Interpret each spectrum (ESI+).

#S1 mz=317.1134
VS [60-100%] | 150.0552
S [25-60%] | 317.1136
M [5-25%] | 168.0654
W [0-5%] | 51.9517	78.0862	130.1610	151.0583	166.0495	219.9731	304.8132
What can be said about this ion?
Composition C16H17N2O5+; not identified further. This ion alone may not settle the call. RT 18 s.
Peak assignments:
- m/z 150.0552 C8H8NO2+
- m/z 168.0654 C8H10NO3+
- m/z 317.1136 precursor

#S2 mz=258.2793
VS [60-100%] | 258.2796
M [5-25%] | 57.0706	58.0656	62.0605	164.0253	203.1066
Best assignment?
Composition C16H36NO+; not identified further. RT 361 s.
Peak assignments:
- m/z 57.0706 C4H9+
- m/z 58.0656 C3H8N+
- m/z 62.0605 C2H8NO+
- m/z 258.2796 precursor

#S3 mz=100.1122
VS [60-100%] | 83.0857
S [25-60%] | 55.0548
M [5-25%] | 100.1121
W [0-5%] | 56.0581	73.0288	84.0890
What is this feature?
Composition C6H14N+; not identified further. RT 28 s.
Peak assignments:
- m/z 55.0548 C4H7+
- m/z 83.0857 C6H11+
- m/z 100.1121 precursor

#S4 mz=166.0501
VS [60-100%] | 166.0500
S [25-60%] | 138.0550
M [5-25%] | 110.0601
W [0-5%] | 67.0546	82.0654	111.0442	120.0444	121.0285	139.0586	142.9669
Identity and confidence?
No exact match. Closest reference: 3,4-Dihydroxymandelic acid, O=C(O)C(O)c1ccc(O)c(O)c1 ([M+H-H2O]+ 167.0339), shifted by -0.9840 (+HN -O). (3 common, 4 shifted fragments) That gives C8H8NO3+. The link is tentative. RT 20 s.
Peak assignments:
- m/z 82.0654 C5H8N+
- m/z 110.0601 C6H8NO+
- m/z 111.0442 C6H7O2+
- m/z 120.0444 C7H6NO+
- m/z 121.0285 C7H5O2+
- m/z 138.0550 C7H8NO2+
- m/z 166.0500 precursor

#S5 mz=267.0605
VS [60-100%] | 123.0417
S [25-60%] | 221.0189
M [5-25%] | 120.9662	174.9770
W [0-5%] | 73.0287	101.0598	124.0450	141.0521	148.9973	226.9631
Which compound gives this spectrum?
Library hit: OP(=O)(O)OCC(O)C(OCC)OCC; C7H17O7P; [M+Na]+. A positional isomer or stereoisomer could give the same spectrum. RT 30 s.
Peak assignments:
- m/z 73.0287 C3H5O2+
- m/z 101.0598 C5H9O2+
- m/z 141.0521 C5H10NaO3+
- m/z 148.9973 C2H7NaO4P+
- m/z 221.0189 C5H11NaO6P+

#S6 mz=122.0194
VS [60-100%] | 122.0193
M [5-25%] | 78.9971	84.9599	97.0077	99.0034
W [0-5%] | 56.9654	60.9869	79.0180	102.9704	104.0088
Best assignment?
No confident match or formula. RT 49 s.

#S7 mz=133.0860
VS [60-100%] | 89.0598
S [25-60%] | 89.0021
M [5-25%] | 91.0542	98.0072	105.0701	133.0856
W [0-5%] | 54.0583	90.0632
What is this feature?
Composition C6H13O3+; not identified further. May be an in-source fragment. RT 701 s.
Peak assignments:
- m/z 89.0598 C4H9O2+
- m/z 133.0856 precursor

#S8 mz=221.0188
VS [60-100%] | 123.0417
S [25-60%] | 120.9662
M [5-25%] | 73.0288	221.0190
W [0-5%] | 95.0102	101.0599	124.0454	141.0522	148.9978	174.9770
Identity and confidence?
Ion C5H11NaO6P+, likely [M+Na]+ of C5H11O6P; structure open. RT 29 s.
Structure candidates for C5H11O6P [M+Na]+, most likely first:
- (2-ethoxy-3-oxopropyl) dihydrogen phosphate, CCOC(C=O)COP(=O)(O)O: 0.15
- ethyl 3-phosphonooxypropanoate, CCOC(=O)CCOP(=O)(O)O: 0.13
- none of these: 0.72
Peak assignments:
- m/z 73.0288 C3H5O2+
- m/z 101.0599 C5H9O2+
- m/z 123.0417 C5H8NaO2+
- m/z 174.9770 C3H5NaO5P+
- m/z 221.0190 precursor

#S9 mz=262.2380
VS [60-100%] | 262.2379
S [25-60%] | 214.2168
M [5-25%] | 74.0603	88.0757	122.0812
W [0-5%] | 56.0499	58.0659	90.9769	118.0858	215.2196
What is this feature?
Composition C14H32NO3+; not identified further. RT 263 s.
Peak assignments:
- m/z 56.0499 C3H6N+
- m/z 58.0659 C3H8N+
- m/z 74.0603 C3H8NO+
- m/z 88.0757 C4H10NO+
- m/z 118.0858 C5H12NO2+
- m/z 122.0812 C4H12NO3+
- m/z 214.2168 C13H28NO+
- m/z 262.2379 precursor

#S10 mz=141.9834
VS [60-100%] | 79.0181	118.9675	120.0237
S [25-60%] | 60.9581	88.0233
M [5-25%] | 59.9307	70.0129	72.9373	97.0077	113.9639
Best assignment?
Unassigned. RT 342 s.

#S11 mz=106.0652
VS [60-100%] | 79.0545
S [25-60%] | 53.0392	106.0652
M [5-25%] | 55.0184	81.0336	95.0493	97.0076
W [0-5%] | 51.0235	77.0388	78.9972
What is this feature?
Composition C7H8N+; not identified further. RT 21 s.
Peak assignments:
- m/z 53.0392 C4H5+
- m/z 79.0545 C6H7+
- m/z 106.0652 precursor

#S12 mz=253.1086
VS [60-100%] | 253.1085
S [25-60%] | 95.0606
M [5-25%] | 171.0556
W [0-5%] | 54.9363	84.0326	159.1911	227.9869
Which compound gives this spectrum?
C14H13N4O+ fits the precursor and fragments; [M+H]+ of C14H12N4O. Structure not assigned. RT 131 s.
Peak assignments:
- m/z 95.0606 C5H7N2+
- m/z 171.0556 C10H7N2O+
- m/z 253.1085 precursor

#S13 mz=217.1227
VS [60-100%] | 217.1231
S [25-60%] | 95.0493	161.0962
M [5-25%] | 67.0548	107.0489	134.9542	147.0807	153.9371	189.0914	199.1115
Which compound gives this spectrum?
Composition C14H17O2+; not identified further. RT 328 s.
Peak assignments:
- m/z 67.0548 C5H7+
- m/z 95.0493 C6H7O+
- m/z 107.0489 C7H7O+
- m/z 147.0807 C10H11O+
- m/z 161.0962 C11H13O+
- m/z 189.0914 C12H13O2+
- m/z 199.1115 C14H15O+
- m/z 217.1231 precursor

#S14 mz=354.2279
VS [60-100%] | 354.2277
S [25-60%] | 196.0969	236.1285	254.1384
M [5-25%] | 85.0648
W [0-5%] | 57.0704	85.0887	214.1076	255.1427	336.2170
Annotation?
Best ion formula, uncertain: C19H32NO5+. RT 39 s.
Peak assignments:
- m/z 85.0648 C5H9O+
- m/z 196.0969 C10H14NO3+
- m/z 214.1076 C10H16NO4+
- m/z 236.1285 C13H18NO3+
- m/z 254.1384 C13H20NO4+
- m/z 354.2277 precursor

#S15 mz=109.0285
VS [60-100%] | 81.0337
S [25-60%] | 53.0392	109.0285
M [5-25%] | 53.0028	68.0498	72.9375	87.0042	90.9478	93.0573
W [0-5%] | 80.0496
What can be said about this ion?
Composition C6H5O2+; not identified further. RT 20 s.
Structure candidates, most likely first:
- 5-Hydroxymethyl-2-furancarboxaldehyde, O=Cc1ccc(CO)o1 as [M+H-H2O]+: 0.09
- pyrylium-3-carbaldehyde, O=Cc1ccc[o+]c1 as [M]+: 0.04
- 1,4-benzoquinone, O=C1C=CC(=O)C=C1 as [M+H]+: 0.04
- 4-oxohexa-2,5-dienoic acid, C=CC(=O)C=CC(=O)O as [M+H-H2O]+: 0.04
- none of these: 0.79
Peak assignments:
- m/z 53.0028 C3HO+
- m/z 53.0392 C4H5+
- m/z 81.0337 C5H5O+
- m/z 109.0285 precursor

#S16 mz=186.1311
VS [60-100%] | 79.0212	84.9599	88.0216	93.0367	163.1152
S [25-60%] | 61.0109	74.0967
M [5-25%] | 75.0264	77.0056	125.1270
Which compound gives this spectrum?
Unassigned. RT 238 s.

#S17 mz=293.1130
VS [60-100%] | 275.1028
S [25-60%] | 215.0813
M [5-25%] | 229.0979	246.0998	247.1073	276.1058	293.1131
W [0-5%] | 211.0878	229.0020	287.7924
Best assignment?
Ion C14H17N2O5+, likely [M+H]+ of C14H16N2O5; structure open. RT 19 s.
Peak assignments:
- m/z 211.0878 C13H11N2O+
- m/z 215.0813 C12H11N2O2+
- m/z 229.0979 C13H13N2O2+
- m/z 246.0998 C13H14N2O3+•
- m/z 247.1073 C13H15N2O3+
- m/z 275.1028 C14H15N2O4+
- m/z 293.1131 precursor

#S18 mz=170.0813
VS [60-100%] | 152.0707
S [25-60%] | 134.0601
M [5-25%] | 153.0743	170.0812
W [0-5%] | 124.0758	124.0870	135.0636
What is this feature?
pyridoxine, Cc1ncc(CO)c(CO)c1O; C8H11NO3, [M+H]+. No standard was run. Class: Pyridines and derivatives. RT 20 s.
Structure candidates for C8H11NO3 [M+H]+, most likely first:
- pyridoxine, Cc1ncc(CO)c(CO)c1O: 0.90
- none of these: 0.10
Peak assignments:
- m/z 134.0601 C8H8NO+
- m/z 152.0707 C8H10NO2+
- m/z 170.0812 precursor

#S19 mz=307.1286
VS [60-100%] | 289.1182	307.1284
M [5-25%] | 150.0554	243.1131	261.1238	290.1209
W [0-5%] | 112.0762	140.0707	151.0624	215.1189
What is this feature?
Best ion formula, uncertain: C15H19N2O5+. RT 18 s.
Peak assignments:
- m/z 150.0554 C8H8NO2+
- m/z 243.1131 C14H15N2O2+
- m/z 261.1238 C14H17N2O3+
- m/z 289.1182 C15H17N2O4+
- m/z 307.1284 precursor

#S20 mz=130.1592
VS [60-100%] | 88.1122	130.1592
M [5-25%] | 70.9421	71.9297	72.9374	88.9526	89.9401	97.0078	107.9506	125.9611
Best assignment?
Composition C8H20N+; not identified further. Class: Organonitrogen compounds. RT 27 s.
Peak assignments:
- m/z 88.1122 C5H14N+
- m/z 130.1592 precursor

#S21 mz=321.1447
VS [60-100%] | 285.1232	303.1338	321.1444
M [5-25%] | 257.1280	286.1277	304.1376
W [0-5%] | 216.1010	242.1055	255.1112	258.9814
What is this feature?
Ion C16H21N2O5+, likely [M+H]+ of C16H20N2O5; structure open. RT 56 s.
Structure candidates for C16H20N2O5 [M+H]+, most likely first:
- Cc1ncc(CO)c(Cc2nc(C)c(O)c(CO)c2CO)c1O: 0.18
- O=C(O)CCC(C(=O)O)N1CC2CC(C1)c1cccc(=O)n1C2 (in silico): 0.08
- none of these: 0.74
Peak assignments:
- m/z 257.1280 C15H17N2O2+
- m/z 285.1232 C16H17N2O3+
- m/z 303.1338 C16H19N2O4+
- m/z 321.1444 precursor

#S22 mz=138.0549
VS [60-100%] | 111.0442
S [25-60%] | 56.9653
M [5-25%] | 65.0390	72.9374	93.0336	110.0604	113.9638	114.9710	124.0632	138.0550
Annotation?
Composition C7H8NO2+; not identified further. RT 21 s.
Peak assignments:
- m/z 65.0390 C5H5+
- m/z 93.0336 C6H5O+
- m/z 110.0604 C6H8NO+
- m/z 111.0442 C6H7O2+
- m/z 138.0550 precursor

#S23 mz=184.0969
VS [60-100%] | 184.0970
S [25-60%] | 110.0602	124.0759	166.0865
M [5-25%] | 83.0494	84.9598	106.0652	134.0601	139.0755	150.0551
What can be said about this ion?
Ion C9H14NO3+, likely [M+H]+ of C9H13NO3; structure open. RT 23 s.
Peak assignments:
- m/z 83.0494 C5H7O+
- m/z 106.0652 C7H8N+
- m/z 110.0602 C6H8NO+
- m/z 124.0759 C7H10NO+
- m/z 134.0601 C8H8NO+
- m/z 139.0755 C8H11O2+
- m/z 150.0551 C8H8NO2+
- m/z 166.0865 C9H12NO2+
- m/z 184.0970 precursor

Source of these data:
Acquired on: Q Exactive
Sample metadata: material: Sigma chemical standard mixture; method: C18 reversed-phase UHPLC, Q Exactive, LC-MS/MS; run type: standard
Study: ONR - Primary - Standards
Accession: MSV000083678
